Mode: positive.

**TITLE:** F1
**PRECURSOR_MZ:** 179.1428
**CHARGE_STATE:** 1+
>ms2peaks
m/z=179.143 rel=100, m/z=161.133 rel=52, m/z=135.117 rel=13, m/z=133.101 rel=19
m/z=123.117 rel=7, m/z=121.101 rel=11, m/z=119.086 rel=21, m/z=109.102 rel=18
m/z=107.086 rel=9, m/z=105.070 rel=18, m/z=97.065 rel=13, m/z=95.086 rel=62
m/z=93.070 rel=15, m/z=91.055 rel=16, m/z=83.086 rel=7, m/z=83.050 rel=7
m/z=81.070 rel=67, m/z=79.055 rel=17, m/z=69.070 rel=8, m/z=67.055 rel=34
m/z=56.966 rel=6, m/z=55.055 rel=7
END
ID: Ion formula C12H19O+; adduct and structure open. Confidence 1.00. Observed at 6.5 min.
Fragment ions: m/z 55.055 C4H7+ | m/z 67.055 C5H7+ | m/z 69.070 C5H9+ | m/z 79.055 C6H7+ | m/z 81.070 C6H9+ | m/z 83.050 C5H7O+ | m/z 83.086 C6H11+ | m/z 91.055 C7H7+ | m/z 93.070 C7H9+ | m/z 95.086 C7H11+ | m/z 97.065 C6H9O+ | m/z 105.070 C8H9+ | m/z 107.086 C8H11+ | m/z 109.102 C8H13+ | m/z 119.086 C9H11+ | m/z 121.101 C9H13+ | m/z 123.117 C9H15+ | m/z 133.101 C10H13+ | m/z 135.117 C10H15+ | m/z 161.133 C12H17+ | m/z 179.143 C12H19O+ (precursor)

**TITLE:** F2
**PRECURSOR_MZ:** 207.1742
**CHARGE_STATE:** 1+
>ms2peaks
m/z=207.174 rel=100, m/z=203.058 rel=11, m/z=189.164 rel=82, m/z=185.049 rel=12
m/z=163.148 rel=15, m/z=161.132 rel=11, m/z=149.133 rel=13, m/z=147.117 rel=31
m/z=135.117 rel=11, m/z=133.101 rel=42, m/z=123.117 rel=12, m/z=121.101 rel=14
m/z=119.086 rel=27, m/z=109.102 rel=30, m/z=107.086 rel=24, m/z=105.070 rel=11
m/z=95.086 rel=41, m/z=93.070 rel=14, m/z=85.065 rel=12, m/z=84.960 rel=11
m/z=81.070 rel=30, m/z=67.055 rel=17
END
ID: Ion formula C14H23O+; adduct and structure open. Confidence 1.00. Observed at 6.5 min.
Fragment ions: m/z 67.055 C5H7+ | m/z 81.070 C6H9+ | m/z 85.065 C5H9O+ | m/z 93.070 C7H9+ | m/z 95.086 C7H11+ | m/z 105.070 C8H9+ | m/z 107.086 C8H11+ | m/z 109.102 C8H13+ | m/z 119.086 C9H11+ | m/z 121.101 C9H13+ | m/z 123.117 C9H15+ | m/z 133.101 C10H13+ | m/z 135.117 C10H15+ | m/z 147.117 C11H15+ | m/z 149.133 C11H17+ | m/z 161.132 C12H17+ | m/z 163.148 C12H19+ | m/z 189.164 C14H21+ | m/z 207.174 C14H23O+ (precursor)

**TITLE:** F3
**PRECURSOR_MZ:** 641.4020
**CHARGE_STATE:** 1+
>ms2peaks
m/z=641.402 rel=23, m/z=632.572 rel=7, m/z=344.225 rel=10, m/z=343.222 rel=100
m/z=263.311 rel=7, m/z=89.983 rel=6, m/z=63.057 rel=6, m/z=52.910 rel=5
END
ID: No confident match or formula. Observed at 6.5 min.

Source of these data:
Source: Rattus norvegicus
Acquired on: Q Exactive
Sample metadata: time: time point 1; latitude and longitude as deposited: 42.06 N, 87.67 W; strain: Sprague Dawley; extract: methanol-water methanol-water (1:1); method: C18 reverse phase, positive mode, Q Exactive; material: feces; treatment: prebiotic diet (GOS and polydextrose)
Data set: ONR Primary - Stool and Plasma
